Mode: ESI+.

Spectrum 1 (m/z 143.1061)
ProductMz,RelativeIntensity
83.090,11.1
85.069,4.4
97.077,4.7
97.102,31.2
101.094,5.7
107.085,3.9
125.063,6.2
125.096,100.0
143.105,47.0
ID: Best ion formula, uncertain: C8H15O2+. Confidence 0.82. Observed at 2.7 min.
Assigned peaks: 97.102 = C7H13+ loss of CH2O2 | 101.094 = C6H13O+ loss of C2H2O | 125.096 = C8H13O+ loss of H2O | 143.105 = C8H15O2+ (precursor)
Ranked candidates for C8H14O2 [M+H]+: gamma-Octanolactone, CCCCC1CCC(=O)O1 (11%) | CCCC1CCCC(=O)O1 (6%) | none of these (83%)

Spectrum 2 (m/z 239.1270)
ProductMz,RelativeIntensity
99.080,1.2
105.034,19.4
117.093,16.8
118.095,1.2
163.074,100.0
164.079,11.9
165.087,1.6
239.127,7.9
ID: Likely formula C13H18O4 ([M+H]+, ion C13H19O4+). Confidence 0.99. Observed at 4.1 min.
Assigned peaks: 105.034 = C7H5O+ | 117.093 = C6H13O2+ | 163.074 = C10H11O2+ loss of C3H8O2 | 239.127 = C13H19O4+ (precursor)
Ranked candidates for C13H18O4 [M+H]+: 1-(2-hydroxypropoxy)propan-2-yl benzoate, CC(O)COCC(C)OC(=O)c1ccccc1 (30%) | 3-(3-hydroxypropoxy)propyl benzoate, O=C(OCCCOCCCO)c1ccccc1 (12%) | 2-(2-hydroxypropoxy)propyl benzoate, CC(O)COC(C)COC(=O)c1ccccc1 (6%) | 1-(1-hydroxypropan-2-yloxy)propan-2-yl benzoate, CC(CO)OCC(C)OC(=O)c1ccccc1 (6%) | 2-(1-hydroxypropan-2-yloxy)propyl benzoate, CC(CO)OC(C)COC(=O)c1ccccc1 (3%) | none of these (43%)

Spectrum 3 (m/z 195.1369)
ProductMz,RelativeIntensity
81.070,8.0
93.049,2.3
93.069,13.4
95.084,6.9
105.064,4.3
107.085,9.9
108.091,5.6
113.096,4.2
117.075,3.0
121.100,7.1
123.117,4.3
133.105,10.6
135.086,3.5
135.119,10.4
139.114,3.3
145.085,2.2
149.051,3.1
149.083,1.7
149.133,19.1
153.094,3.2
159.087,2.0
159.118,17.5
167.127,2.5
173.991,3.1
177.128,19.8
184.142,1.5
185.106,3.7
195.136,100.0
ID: Composition C12H19O2+; not identified further. Confidence 1.00. Observed at 4.2 min.
Assigned peaks: 81.070 = C6H9+ | 93.069 = C7H9+ | 95.084 = C7H11+ | 107.085 = C8H11+ loss of C4H8O2 | 113.096 = C7H13O+ loss of C5H6O | 121.100 = C9H13+ loss of C3H6O2 | 123.117 = C9H15+ loss of C3H4O2 | 149.133 = C11H17+ loss of CH2O2 | 159.118 = C12H15+ loss of 2 H2O | 177.128 = C12H17O+ loss of H2O | 195.136 = C12H19O2+ (precursor)

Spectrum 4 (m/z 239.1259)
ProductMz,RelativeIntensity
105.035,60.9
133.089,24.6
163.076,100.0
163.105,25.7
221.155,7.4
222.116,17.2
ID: Likely formula C13H18O4 ([M+H]+, ion C13H19O4+). Confidence 0.93. Observed at 4.5 min.
Assigned peaks: 105.035 = C7H5O+ | 163.076 = C10H11O2+ loss of C3H8O2

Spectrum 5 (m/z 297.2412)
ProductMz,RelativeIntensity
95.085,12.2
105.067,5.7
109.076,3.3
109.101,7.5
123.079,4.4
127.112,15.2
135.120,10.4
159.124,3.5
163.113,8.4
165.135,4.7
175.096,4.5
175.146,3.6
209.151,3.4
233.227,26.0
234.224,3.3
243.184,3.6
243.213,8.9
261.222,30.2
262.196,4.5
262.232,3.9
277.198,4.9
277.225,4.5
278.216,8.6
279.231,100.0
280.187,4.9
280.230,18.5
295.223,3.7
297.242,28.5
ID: Composition C18H33O3+; not identified further. Confidence 1.00. Observed at 4.9 min.
Assigned peaks: 95.085 = C7H11+ | 109.101 = C8H13+ | 123.079 = C8H11O+ | 127.112 = C8H15O+ | 163.113 = C11H15O+ | 233.227 = C17H29+ loss of CH2O2 + H2O | 243.213 = C18H27+ loss of 3 H2O | 261.222 = C18H29O+ loss of 2 H2O | 279.231 = C18H31O2+ loss of H2O | 297.242 = C18H33O3+ (precursor)

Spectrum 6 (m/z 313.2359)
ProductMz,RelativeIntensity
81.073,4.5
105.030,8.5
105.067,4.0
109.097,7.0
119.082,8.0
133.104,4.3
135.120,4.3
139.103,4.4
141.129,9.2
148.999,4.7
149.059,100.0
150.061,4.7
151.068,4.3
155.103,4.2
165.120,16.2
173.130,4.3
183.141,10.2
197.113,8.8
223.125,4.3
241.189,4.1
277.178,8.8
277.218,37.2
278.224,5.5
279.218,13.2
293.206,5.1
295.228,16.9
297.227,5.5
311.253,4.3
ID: Composition C18H33O4+; not identified further. Confidence 0.94. Observed at 5.1 min.
Assigned peaks: 141.129 = C9H17O+ | 149.059 = C9H9O2+ | 277.218 = C18H29O2+ loss of 2 H2O | 295.228 = C18H31O3+ loss of H2O

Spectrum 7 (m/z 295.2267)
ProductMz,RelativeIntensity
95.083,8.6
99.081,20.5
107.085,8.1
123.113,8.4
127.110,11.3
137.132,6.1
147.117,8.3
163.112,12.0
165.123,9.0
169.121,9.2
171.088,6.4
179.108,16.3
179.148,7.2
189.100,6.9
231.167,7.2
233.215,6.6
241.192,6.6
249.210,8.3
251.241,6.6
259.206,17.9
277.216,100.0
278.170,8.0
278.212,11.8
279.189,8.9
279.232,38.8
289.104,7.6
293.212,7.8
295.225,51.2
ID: Composition C18H31O3+; not identified further. Confidence 0.99. Observed at 5.2 min.
Assigned peaks: 99.081 = C6H11O+ | 107.085 = C8H11+ | 127.110 = C8H15O+ | 137.132 = C10H17+ | 147.117 = C11H15+ | 163.112 = C11H15O+ | 169.121 = C10H17O2+ | 179.108 = C11H15O2+ | 259.206 = C18H27O+ loss of 2 H2O | 277.216 = C18H29O2+ loss of H2O | 295.225 = C18H31O3+ (precursor)

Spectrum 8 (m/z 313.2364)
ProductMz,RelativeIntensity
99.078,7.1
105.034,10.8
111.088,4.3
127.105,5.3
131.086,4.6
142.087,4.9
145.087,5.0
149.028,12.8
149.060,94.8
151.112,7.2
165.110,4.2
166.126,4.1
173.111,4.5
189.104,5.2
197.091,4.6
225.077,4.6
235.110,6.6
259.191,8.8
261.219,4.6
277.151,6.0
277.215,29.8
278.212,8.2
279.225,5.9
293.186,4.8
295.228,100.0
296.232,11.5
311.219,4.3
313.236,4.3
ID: Likely formula C18H32O4 ([M+H]+, ion C18H33O4+). Confidence 0.77. Observed at 5.2 min.
Assigned peaks: 105.034 = C7H5O+ | 131.086 = C10H11+ | 145.087 = C7H13O3+ | 149.060 = C9H9O2+ | 151.112 = C10H15O+ | 165.110 = C7H17O4+ | 259.191 = C14H27O4+ loss of C4H6 | 277.215 = C18H29O2+ loss of 2 H2O | 295.228 = C18H31O3+ loss of H2O | 313.236 = C18H33O4+ (precursor)

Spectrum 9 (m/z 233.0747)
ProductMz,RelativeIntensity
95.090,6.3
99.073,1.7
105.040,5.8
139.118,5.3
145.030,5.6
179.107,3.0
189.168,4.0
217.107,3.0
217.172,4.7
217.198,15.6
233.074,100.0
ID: Unassigned. Observed at 5.5 min.

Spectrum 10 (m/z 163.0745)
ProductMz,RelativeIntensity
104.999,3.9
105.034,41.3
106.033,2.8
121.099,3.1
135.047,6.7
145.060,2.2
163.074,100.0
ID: Composition C10H11O2+; not identified further. Confidence 1.00. Observed at 6.0 min.
Assigned peaks: 105.034 = C7H5O+ loss of C3H6O | 163.074 = C10H11O2+ (precursor)
Ranked candidates: Allyl benzoate, C=CCOC(=O)c1ccccc1 as [M+H]+ (20%) | Benzoylacetone, CC(=O)CC(=O)c1ccccc1 as [M+H]+ (11%) | 3-hydroxypropyl benzoate, O=C(OCCCO)c1ccccc1 as [M+H-H2O]+ (6%) | none of these (63%)

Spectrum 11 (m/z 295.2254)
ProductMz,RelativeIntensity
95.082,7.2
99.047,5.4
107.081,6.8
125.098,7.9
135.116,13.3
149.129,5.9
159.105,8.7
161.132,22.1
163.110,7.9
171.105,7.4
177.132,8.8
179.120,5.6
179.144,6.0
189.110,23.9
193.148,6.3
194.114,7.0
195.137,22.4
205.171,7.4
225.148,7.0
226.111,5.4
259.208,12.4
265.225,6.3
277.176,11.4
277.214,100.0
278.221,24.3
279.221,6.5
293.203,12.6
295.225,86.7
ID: Composition C18H31O3+; not identified further. Confidence 0.99. Observed at 6.0 min.
Assigned peaks: 125.098 = C8H13O+ | 135.116 = C10H15+ | 161.132 = C12H17+ | 179.144 = C12H19O+ | 195.137 = C12H19O2+ | 225.148 = C13H21O3+ loss of C5H10 | 259.208 = C18H27O+ loss of 2 H2O | 277.214 = C18H29O2+ loss of H2O | 295.225 = C18H31O3+ (precursor)

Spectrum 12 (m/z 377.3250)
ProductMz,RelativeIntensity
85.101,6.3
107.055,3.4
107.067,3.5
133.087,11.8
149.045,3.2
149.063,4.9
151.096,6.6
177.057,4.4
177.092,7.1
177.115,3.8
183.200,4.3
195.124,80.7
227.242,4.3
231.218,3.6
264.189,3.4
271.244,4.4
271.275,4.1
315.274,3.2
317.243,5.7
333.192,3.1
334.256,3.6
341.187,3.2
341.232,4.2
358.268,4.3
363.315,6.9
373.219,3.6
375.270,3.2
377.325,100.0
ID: Likely formula C21H44O5 ([M+H]+, ion C21H45O5+). Class: Organooxygen compounds. Confidence 0.95. Observed at 6.7 min.
Assigned peaks: 85.101 = C6H13+ | 151.096 = C6H15O4+ | 195.124 = C8H19O5+ | 377.325 = C21H45O5+ (precursor)
Ranked candidates for C21H44O5 [M+H]+: 2-[2-[2-(2-tridecoxyethoxy)ethoxy]ethoxy]ethanol, CCCCCCCCCCCCCOCCOCCOCCOCCO (29%) | 2-[2-[2-(2-tridecan-5-yloxyethoxy)ethoxy]ethoxy]ethanol, CCCCCCCCC(CCCC)OCCOCCOCCOCCO (5%) | 2-[2-[2-(2-tridecan-6-yloxyethoxy)ethoxy]ethoxy]ethanol, CCCCCCCC(CCCCC)OCCOCCOCCOCCO (5%) | 2-[2-[2-(2-tridecan-7-yloxyethoxy)ethoxy]ethoxy]ethanol, CCCCCCC(CCCCCC)OCCOCCOCCOCCO (4%) | none of these (57%)

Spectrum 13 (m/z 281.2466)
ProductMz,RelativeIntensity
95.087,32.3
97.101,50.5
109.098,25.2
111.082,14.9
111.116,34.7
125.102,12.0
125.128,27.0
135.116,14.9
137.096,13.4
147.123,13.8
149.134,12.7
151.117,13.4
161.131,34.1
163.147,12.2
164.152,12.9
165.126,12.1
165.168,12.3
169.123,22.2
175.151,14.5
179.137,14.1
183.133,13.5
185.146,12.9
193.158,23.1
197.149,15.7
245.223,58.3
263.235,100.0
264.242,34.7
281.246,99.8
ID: Composition C18H33O2+; not identified further. Confidence 1.00. Observed at 6.7 min.
Assigned peaks: 95.087 = C7H11+ | 97.101 = C7H13+ | 111.082 = C7H11O+ | 111.116 = C8H15+ | 135.116 = C10H15+ | 137.096 = C9H13O+ | 149.134 = C11H17+ | 163.147 = C12H19+ | 165.126 = C11H17O+ | 169.123 = C10H17O2+ | 193.158 = C13H21O+ loss of C5H12O | 263.235 = C18H31O+ loss of H2O | 281.246 = C18H33O2+ (precursor)

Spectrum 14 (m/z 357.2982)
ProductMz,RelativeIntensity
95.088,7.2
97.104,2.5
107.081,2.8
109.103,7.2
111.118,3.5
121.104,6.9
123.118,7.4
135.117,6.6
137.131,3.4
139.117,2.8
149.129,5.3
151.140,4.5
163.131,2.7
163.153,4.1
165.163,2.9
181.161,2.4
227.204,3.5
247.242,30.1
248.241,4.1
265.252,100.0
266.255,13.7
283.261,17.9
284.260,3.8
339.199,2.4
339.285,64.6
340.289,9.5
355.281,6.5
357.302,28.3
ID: Level 3: C21H40O4 | [M+H]+ | MG 18:1 or isomer. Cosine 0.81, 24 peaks. Observed at 7.3 min.
Assigned peaks: 109.103 = C8H13+ | 111.118 = C8H15+ | 123.118 = C9H15+ | 135.117 = C10H15+ | 137.131 = C10H17+ | 165.163 = C12H21+ | 247.242 = C18H31+ | 265.252 = C18H33O+ loss of C3H8O3 | 283.261 = C18H35O2+ loss of C3H6O2 | 339.285 = C21H39O3+ loss of H2O | 357.302 = C21H41O4+ (precursor)

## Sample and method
Source given for the study: environmental samples
Instrument: maXis
Study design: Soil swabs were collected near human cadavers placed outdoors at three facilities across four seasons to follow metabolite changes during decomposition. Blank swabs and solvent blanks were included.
This injection: material: soil swab near human cadaver; treatment: cadaver decomposition; setting: semi-arid steppe facility; method: reverse phase C18, positive ESI, maXis II
Title: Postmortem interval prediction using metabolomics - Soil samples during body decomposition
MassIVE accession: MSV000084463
